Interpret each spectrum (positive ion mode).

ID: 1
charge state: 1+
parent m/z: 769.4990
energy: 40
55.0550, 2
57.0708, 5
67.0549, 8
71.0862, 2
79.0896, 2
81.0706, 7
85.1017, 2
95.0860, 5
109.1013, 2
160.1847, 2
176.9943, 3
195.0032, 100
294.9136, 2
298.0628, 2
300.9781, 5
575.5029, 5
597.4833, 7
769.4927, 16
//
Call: Ion C40H75NaO10P+, likely [M+Na]+ of C40H75O10P; structure open. (p = 0.95). RT = 502 s.
Assigned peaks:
57.0708 = C4H9+
67.0549 = C5H7+
81.0706 = C6H9+
95.0860 = C7H11+
195.0032 = C3H9NaO6P+
769.4927 = precursor

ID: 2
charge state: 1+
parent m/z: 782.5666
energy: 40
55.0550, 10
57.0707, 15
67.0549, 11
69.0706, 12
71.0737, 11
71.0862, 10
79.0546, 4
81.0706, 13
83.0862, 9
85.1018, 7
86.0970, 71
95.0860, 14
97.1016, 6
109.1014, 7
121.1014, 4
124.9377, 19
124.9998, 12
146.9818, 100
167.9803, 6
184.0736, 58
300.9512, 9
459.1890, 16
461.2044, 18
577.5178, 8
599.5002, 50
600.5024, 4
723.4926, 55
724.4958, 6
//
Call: Tentative composition C42H82NNaO8P+. (p = 0.64). RT = 502 s.
Assigned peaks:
55.0550 = C4H7+
57.0707 = C4H9+
67.0549 = C5H7+
69.0706 = C5H9+
71.0862 = C5H11+
81.0706 = C6H9+
83.0862 = C6H11+
85.1018 = C6H13+
86.0970 = C5H12N+
95.0860 = C7H11+
97.1016 = C7H13+
109.1014 = C8H13+
121.1014 = C9H13+
146.9818 = C2H5NaO4P+
577.5178 = C35H70NaO4+
599.5002 = C37H68NaO4+ (loss of C5H14NO4P)

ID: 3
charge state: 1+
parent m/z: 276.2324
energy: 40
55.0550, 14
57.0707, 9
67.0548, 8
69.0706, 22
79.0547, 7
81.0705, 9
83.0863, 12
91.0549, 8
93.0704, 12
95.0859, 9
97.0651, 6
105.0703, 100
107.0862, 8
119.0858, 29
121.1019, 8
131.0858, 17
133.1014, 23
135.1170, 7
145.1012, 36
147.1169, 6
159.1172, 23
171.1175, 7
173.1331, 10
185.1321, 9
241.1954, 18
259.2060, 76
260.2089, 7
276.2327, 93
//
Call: Tentative composition C18H30NO+. (p = 0.78). RT = 503 s.
Assigned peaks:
55.0550 = C4H7+
57.0707 = C4H9+
67.0548 = C5H7+
69.0706 = C5H9+
79.0547 = C6H7+ (loss of C12H23NO)
81.0705 = C6H9+ (loss of C12H21NO)
83.0863 = C6H11+ (loss of C12H19NO)
91.0549 = C7H7+ (loss of C11H23NO)
93.0704 = C7H9+ (loss of C11H21NO)
95.0859 = C7H11+ (loss of C11H19NO)
97.0651 = C6H9O+ (loss of C12H21N)
105.0703 = C8H9+ (loss of C10H21NO)
107.0862 = C8H11+ (loss of C10H19NO)
119.0858 = C9H11+ (loss of C9H19NO)
121.1019 = C9H13+ (loss of C9H17NO)
131.0858 = C10H11+ (loss of C8H19NO)
133.1014 = C10H13+ (loss of C8H17NO)
135.1170 = C10H15+ (loss of C8H15NO)
145.1012 = C11H13+ (loss of C7H17NO)
147.1169 = C11H15+ (loss of C7H15NO)
159.1172 = C12H15+ (loss of C6H15NO)
173.1331 = C13H17+ (loss of C5H13NO)
241.1954 = C18H25+ (loss of H2O + NH3)
259.2060 = C18H27O+ (loss of NH3)
276.2327 = precursor

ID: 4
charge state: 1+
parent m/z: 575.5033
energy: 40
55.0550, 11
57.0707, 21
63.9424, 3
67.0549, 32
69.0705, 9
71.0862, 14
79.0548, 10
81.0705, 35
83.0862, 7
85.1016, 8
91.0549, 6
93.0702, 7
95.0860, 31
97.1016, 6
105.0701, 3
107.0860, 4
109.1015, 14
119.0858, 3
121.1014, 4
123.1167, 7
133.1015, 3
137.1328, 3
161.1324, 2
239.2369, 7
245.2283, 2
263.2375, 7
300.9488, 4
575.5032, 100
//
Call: The ion is C37H67O4+. (p = 1.00). RT = 503 s.
Assigned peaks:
55.0550 = C4H7+
57.0707 = C4H9+
67.0549 = C5H7+
69.0705 = C5H9+
71.0862 = C5H11+
79.0548 = C6H7+
81.0705 = C6H9+
83.0862 = C6H11+
85.1016 = C6H13+
91.0549 = C7H7+
93.0702 = C7H9+
95.0860 = C7H11+
97.1016 = C7H13+
105.0701 = C8H9+
107.0860 = C8H11+
109.1015 = C8H13+
119.0858 = C9H11+
121.1014 = C9H13+
123.1167 = C9H15+
133.1015 = C10H13+
137.1328 = C10H17+
161.1324 = C12H17+
239.2369 = C16H31O+
263.2375 = C18H31O+
575.5032 = precursor

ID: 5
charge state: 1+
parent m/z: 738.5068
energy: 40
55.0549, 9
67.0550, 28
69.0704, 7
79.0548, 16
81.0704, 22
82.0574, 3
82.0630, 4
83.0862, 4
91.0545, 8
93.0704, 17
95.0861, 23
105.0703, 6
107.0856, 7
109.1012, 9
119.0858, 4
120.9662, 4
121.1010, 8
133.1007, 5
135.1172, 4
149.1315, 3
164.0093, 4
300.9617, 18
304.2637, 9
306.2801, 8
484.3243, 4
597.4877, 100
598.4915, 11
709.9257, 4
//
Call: PE 36:5, C41H72NO8P, [M+H]+; phosphatidylethanolamine by its class-specific fragments. Only the total of carbons and double bonds is known. RT = 504 s.
Assigned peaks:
55.0549 = C4H7+
67.0550 = C5H7+
69.0704 = C5H9+
79.0548 = C6H7+
81.0704 = C6H9+
91.0545 = C7H7+
93.0704 = C7H9+
95.0861 = C7H11+
105.0703 = C8H9+
107.0856 = C8H11+
109.1012 = C8H13+
121.1010 = C9H13+
133.1007 = C10H13+
304.2637 = C20H34NO+
306.2801 = C20H36NO+

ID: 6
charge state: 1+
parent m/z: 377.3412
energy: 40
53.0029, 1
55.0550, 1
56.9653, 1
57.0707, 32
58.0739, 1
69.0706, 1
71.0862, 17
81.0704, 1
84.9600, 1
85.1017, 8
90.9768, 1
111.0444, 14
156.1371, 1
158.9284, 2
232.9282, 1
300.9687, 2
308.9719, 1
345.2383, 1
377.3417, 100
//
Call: The ion is C25H45O2+. (p = 1.00). RT = 506 s.
Assigned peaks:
57.0707 = C4H9+
71.0862 = C5H11+
85.1017 = C6H13+
111.0444 = C6H7O2+
377.3417 = precursor

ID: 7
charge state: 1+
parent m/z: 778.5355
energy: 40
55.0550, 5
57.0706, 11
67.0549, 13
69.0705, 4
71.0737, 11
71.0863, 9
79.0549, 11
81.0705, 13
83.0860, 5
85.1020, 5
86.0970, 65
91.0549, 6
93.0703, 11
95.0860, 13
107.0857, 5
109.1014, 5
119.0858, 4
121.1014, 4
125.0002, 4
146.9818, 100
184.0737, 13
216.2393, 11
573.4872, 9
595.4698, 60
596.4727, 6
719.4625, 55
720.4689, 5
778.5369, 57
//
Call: The ion is C42H78NNaO8P+. (p = 0.97). RT = 507 s.
Assigned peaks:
55.0550 = C4H7+
57.0706 = C4H9+
67.0549 = C5H7+
69.0705 = C5H9+
71.0863 = C5H11+
79.0549 = C6H7+
81.0705 = C6H9+
83.0860 = C6H11+
85.1020 = C6H13+
86.0970 = C5H12N+
91.0549 = C7H7+
93.0703 = C7H9+
95.0860 = C7H11+
107.0857 = C8H11+
109.1014 = C8H13+
146.9818 = C2H5NaO4P+
719.4625 = C39H69NaO8P+ (loss of C3H9N)
778.5369 = precursor

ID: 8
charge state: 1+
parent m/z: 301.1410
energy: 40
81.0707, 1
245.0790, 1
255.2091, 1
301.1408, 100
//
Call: The ion is C16H22NaO4+. (p = 0.96). RT = 508 s.
Assigned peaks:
81.0707 = C6H9+
245.0790 = C12H14NaO4+ (loss of C4H8)
301.1408 = precursor

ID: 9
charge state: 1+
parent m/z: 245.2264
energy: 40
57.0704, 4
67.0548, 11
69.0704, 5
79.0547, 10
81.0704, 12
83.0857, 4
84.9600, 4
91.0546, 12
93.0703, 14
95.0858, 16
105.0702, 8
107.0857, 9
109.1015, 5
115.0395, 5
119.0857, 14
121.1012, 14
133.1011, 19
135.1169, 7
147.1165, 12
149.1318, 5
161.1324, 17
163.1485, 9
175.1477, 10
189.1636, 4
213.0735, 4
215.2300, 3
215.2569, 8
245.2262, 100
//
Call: The ion is C18H29+. (p = 1.00). RT = 508 s.
Assigned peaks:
57.0704 = C4H9+ (loss of C14H20)
67.0548 = C5H7+ (loss of C13H22)
69.0704 = C5H9+ (loss of C13H20)
79.0547 = C6H7+ (loss of C12H22)
81.0704 = C6H9+ (loss of C12H20)
83.0857 = C6H11+ (loss of C12H18)
91.0546 = C7H7+ (loss of C11H22)
93.0703 = C7H9+ (loss of C11H20)
95.0858 = C7H11+ (loss of C11H18)
105.0702 = C8H9+ (loss of C10H20)
107.0857 = C8H11+ (loss of C10H18)
109.1015 = C8H13+ (loss of C10H16)
119.0857 = C9H11+ (loss of C9H18)
121.1012 = C9H13+ (loss of C9H16)
133.1011 = C10H13+ (loss of C8H16)
135.1169 = C10H15+ (loss of C8H14)
147.1165 = C11H15+ (loss of C7H14)
161.1324 = C12H17+ (loss of C6H12)
163.1485 = C12H19+ (loss of C6H10)
175.1477 = C13H19+ (loss of C5H10)
189.1636 = C14H21+ (loss of C4H8)
245.2262 = precursor

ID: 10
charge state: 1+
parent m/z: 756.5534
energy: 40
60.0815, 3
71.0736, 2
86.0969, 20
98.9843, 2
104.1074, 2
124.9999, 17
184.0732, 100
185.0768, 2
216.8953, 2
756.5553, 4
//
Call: phosphatidylcholine; PC 34:3; C42H78NO8P; [M+H]+. Sum composition; the individual chains are not resolved. RT = 509 s.
Assigned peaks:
86.0969 = C5H12N+
124.9999 = C2H6O4P+
184.0732 = C5H15NO4P+
756.5553 = precursor

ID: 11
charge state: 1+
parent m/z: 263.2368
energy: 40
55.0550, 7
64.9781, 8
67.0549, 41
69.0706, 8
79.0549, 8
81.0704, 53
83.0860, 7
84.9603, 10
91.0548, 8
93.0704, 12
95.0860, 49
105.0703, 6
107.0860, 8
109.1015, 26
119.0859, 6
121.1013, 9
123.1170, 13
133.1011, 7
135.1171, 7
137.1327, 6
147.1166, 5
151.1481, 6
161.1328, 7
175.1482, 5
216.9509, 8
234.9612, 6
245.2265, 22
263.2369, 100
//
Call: The ion is C18H31O+. (p = 1.00). RT = 509 s.
Assigned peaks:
55.0550 = C4H7+
67.0549 = C5H7+ (loss of C13H24O)
69.0706 = C5H9+ (loss of C13H22O)
79.0549 = C6H7+ (loss of C12H24O)
81.0704 = C6H9+ (loss of C12H22O)
83.0860 = C6H11+ (loss of C12H20O)
91.0548 = C7H7+ (loss of C11H24O)
93.0704 = C7H9+ (loss of C11H22O)
95.0860 = C7H11+ (loss of C11H20O)
105.0703 = C8H9+ (loss of C10H22O)
107.0860 = C8H11+ (loss of C10H20O)
109.1015 = C8H13+ (loss of C10H18O)
119.0859 = C9H11+ (loss of C9H20O)
121.1013 = C9H13+ (loss of C9H18O)
123.1170 = C9H15+ (loss of C9H16O)
133.1011 = C10H13+ (loss of C8H18O)
135.1171 = C10H15+ (loss of C8H16O)
137.1327 = C10H17+ (loss of C8H14O)
147.1166 = C11H15+ (loss of C7H16O)
151.1481 = C11H19+ (loss of C7H12O)
161.1328 = C12H17+ (loss of C6H14O)
175.1482 = C13H19+ (loss of C5H12O)
245.2265 = C18H29+ (loss of H2O)
263.2369 = precursor

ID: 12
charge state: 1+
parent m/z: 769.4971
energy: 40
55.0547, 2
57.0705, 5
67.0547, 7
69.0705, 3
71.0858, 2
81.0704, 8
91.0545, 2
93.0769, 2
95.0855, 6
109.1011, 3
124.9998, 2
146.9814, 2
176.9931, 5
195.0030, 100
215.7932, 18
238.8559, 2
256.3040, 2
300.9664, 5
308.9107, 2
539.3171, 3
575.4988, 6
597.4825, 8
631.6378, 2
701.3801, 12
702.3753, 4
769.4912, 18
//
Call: Ion C40H75NaO10P+, likely [M+Na]+ of C40H75O10P; structure open. (p = 0.93). RT = 509 s.
Assigned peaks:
57.0705 = C4H9+
67.0547 = C5H7+
81.0704 = C6H9+
95.0855 = C7H11+
176.9931 = C3H7NaO5P+
195.0030 = C3H9NaO6P+

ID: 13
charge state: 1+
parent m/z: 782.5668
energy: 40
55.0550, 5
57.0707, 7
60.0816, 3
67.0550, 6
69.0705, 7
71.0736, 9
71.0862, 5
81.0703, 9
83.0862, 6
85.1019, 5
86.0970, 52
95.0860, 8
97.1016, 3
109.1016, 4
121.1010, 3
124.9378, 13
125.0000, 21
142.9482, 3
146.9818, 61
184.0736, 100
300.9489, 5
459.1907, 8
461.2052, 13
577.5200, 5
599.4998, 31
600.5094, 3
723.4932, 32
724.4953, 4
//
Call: The ion is C42H82NNaO8P+. (p = 0.95). RT = 513 s.
Assigned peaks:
55.0550 = C4H7+
57.0707 = C4H9+
67.0550 = C5H7+
69.0705 = C5H9+
71.0862 = C5H11+
81.0703 = C6H9+
83.0862 = C6H11+
85.1019 = C6H13+
86.0970 = C5H12N+
95.0860 = C7H11+
109.1016 = C8H13+
146.9818 = C2H5NaO4P+
723.4932 = C39H73NaO8P+ (loss of C3H9N)

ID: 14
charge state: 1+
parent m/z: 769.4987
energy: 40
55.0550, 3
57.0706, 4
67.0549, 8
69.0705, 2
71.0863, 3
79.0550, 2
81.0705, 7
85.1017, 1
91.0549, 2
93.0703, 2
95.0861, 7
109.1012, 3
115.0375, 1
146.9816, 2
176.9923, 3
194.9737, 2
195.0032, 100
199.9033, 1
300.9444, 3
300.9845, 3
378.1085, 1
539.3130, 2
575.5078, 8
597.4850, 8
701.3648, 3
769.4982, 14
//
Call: Ion C40H75NaO10P+, likely [M+Na]+ of C40H75O10P; structure open. (p = 0.96). RT = 513 s.
Assigned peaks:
57.0706 = C4H9+
67.0549 = C5H7+
81.0705 = C6H9+
95.0861 = C7H11+
195.0032 = C3H9NaO6P+
769.4982 = precursor

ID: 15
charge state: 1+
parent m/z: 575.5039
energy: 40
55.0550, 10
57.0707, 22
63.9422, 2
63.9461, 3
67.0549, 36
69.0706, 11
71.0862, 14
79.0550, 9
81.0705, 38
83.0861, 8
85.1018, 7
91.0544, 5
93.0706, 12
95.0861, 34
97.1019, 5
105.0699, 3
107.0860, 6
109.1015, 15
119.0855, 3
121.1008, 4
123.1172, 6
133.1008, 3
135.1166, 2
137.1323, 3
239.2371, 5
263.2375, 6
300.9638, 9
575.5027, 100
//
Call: The ion is C37H67O4+. (p = 1.00). RT = 514 s.
Assigned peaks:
55.0550 = C4H7+
57.0707 = C4H9+
67.0549 = C5H7+
69.0706 = C5H9+
71.0862 = C5H11+
79.0550 = C6H7+
81.0705 = C6H9+
83.0861 = C6H11+
85.1018 = C6H13+
91.0544 = C7H7+
93.0706 = C7H9+
95.0861 = C7H11+
97.1019 = C7H13+
105.0699 = C8H9+
107.0860 = C8H11+
109.1015 = C8H13+
119.0855 = C9H11+
121.1008 = C9H13+
123.1172 = C9H15+
133.1008 = C10H13+
135.1166 = C10H15+
137.1323 = C10H17+
239.2371 = C16H31O+
263.2375 = C18H31O+
575.5027 = precursor

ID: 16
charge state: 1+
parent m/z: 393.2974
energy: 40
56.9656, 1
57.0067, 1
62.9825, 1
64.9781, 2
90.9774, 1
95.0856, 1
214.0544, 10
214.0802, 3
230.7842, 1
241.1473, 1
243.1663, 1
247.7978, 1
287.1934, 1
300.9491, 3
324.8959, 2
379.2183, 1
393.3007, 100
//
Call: Unknown. RT = 514 s

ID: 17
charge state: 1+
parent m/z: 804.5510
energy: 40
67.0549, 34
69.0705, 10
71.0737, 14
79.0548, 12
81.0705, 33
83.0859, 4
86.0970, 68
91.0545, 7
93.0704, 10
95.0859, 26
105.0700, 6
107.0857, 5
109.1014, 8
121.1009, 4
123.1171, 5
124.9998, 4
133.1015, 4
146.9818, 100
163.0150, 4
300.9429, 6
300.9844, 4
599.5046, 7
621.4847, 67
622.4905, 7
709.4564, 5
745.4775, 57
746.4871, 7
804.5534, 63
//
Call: The ion is C44H80NNaO8P+. (p = 1.00). RT = 515 s.
Assigned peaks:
67.0549 = C5H7+
69.0705 = C5H9+
79.0548 = C6H7+
81.0705 = C6H9+
83.0859 = C6H11+
86.0970 = C5H12N+
91.0545 = C7H7+
93.0704 = C7H9+
95.0859 = C7H11+
105.0700 = C8H9+
107.0857 = C8H11+
109.1014 = C8H13+
123.1171 = C9H15+
133.1015 = C10H13+
146.9818 = C2H5NaO4P+
745.4775 = C41H71NaO8P+ (loss of C3H9N)
804.5534 = precursor

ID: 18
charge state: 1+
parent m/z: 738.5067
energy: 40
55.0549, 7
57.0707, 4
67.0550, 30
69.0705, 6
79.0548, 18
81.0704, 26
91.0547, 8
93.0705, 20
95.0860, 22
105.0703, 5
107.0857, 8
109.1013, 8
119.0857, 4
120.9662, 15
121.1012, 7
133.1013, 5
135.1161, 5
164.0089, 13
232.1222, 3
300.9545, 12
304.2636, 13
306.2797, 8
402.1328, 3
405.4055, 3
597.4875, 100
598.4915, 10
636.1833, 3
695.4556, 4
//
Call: phosphatidylethanolamine; PE 36:5; C41H72NO8P; [M+H]+. RT = 515 s.
Assigned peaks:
55.0549 = C4H7+
57.0707 = C4H9+
67.0550 = C5H7+
69.0705 = C5H9+
79.0548 = C6H7+
81.0704 = C6H9+
91.0547 = C7H7+
93.0705 = C7H9+
95.0860 = C7H11+
105.0703 = C8H9+
107.0857 = C8H11+
109.1013 = C8H13+
119.0857 = C9H11+
121.1012 = C9H13+
133.1013 = C10H13+
304.2636 = C20H34NO+
306.2797 = C20H36NO+

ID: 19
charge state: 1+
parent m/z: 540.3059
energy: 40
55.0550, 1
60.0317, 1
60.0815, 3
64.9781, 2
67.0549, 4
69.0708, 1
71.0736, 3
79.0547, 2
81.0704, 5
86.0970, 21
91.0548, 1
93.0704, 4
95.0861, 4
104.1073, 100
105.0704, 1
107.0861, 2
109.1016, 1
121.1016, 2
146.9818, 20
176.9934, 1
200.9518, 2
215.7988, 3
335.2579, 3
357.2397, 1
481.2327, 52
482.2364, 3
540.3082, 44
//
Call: The ion is C26H48NNaO7P+. Likely class: Glycerophospholipids. (p = 0.99). RT = 515 s.
Assigned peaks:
81.0704 = C6H9+
86.0970 = C5H12N+
93.0704 = C7H9+
104.1073 = C5H14NO+
146.9818 = C2H5NaO4P+
481.2327 = C23H39NaO7P+ (loss of C3H9N)
540.3082 = precursor

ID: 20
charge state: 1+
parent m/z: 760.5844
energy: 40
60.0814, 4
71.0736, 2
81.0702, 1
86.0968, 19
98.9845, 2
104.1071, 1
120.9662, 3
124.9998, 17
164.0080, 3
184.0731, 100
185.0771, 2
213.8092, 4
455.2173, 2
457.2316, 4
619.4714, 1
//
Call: Level 3: PC 34:1 | C42H82NO8P | [M+H]+. RT = 517 s.
Assigned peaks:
86.0968 = C5H12N+
124.9998 = C2H6O4P+
184.0731 = C5H15NO4P+

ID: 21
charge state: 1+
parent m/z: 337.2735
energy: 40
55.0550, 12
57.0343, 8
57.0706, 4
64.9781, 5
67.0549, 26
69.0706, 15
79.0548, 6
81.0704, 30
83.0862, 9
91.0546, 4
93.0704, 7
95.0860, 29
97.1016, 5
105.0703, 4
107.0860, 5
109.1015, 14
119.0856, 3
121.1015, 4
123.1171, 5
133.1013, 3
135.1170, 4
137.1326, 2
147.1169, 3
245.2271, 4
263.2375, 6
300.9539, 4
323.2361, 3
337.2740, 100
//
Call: The ion is C21H37O3+. (p = 1.00). RT = 518 s.
Assigned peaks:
55.0550 = C4H7+
57.0343 = C3H5O+
57.0706 = C4H9+
67.0549 = C5H7+
69.0706 = C5H9+
79.0548 = C6H7+
81.0704 = C6H9+
83.0862 = C6H11+
91.0546 = C7H7+
93.0704 = C7H9+
95.0860 = C7H11+
97.1016 = C7H13+
105.0703 = C8H9+
107.0860 = C8H11+
109.1015 = C8H13+
119.0856 = C9H11+
121.1015 = C9H13+
123.1171 = C9H15+
133.1013 = C10H13+
135.1170 = C10H15+
137.1326 = C10H17+
147.1169 = C11H15+ (loss of C10H22O3)
245.2271 = C18H29+ (loss of C3H8O3)
263.2375 = C18H31O+ (loss of C3H6O2)
337.2740 = precursor

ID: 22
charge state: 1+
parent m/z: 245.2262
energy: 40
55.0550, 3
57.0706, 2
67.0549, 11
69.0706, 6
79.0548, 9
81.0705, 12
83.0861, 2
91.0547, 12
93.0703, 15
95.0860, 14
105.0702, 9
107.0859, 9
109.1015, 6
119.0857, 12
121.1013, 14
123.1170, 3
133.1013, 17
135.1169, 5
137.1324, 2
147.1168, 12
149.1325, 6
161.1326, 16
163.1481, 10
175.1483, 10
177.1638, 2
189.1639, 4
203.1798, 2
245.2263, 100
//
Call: The ion is C18H29+. (p = 1.00). RT = 519 s.
Assigned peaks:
55.0550 = C4H7+ (loss of C14H22)
57.0706 = C4H9+ (loss of C14H20)
67.0549 = C5H7+ (loss of C13H22)
69.0706 = C5H9+ (loss of C13H20)
79.0548 = C6H7+ (loss of C12H22)
81.0705 = C6H9+ (loss of C12H20)
83.0861 = C6H11+ (loss of C12H18)
91.0547 = C7H7+ (loss of C11H22)
93.0703 = C7H9+ (loss of C11H20)
95.0860 = C7H11+ (loss of C11H18)
105.0702 = C8H9+ (loss of C10H20)
107.0859 = C8H11+ (loss of C10H18)
109.1015 = C8H13+ (loss of C10H16)
119.0857 = C9H11+ (loss of C9H18)
121.1013 = C9H13+ (loss of C9H16)
123.1170 = C9H15+ (loss of C9H14)
133.1013 = C10H13+ (loss of C8H16)
135.1169 = C10H15+ (loss of C8H14)
137.1324 = C10H17+ (loss of C8H12)
147.1168 = C11H15+ (loss of C7H14)
149.1325 = C11H17+ (loss of C7H12)
161.1326 = C12H17+ (loss of C6H12)
163.1481 = C12H19+ (loss of C6H10)
175.1483 = C13H19+ (loss of C5H10)
177.1638 = C13H21+ (loss of C5H8)
189.1639 = C14H21+ (loss of C4H8)
203.1798 = C15H23+ (loss of C3H6)
245.2263 = precursor

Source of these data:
Organism or sample type: Triticum aestivum
MS platform: Thermo Q Exactive HF-X Orbitrap
Run details: method: positive polarity, C18; extract: 80% methanol; material: grain; strain: Zhoumai 22; chromatography: Reversed phase; Thermo Hypersil GOLD C18 (100 x 2.1mm, 1.9um); sample source: wheat grains
Title: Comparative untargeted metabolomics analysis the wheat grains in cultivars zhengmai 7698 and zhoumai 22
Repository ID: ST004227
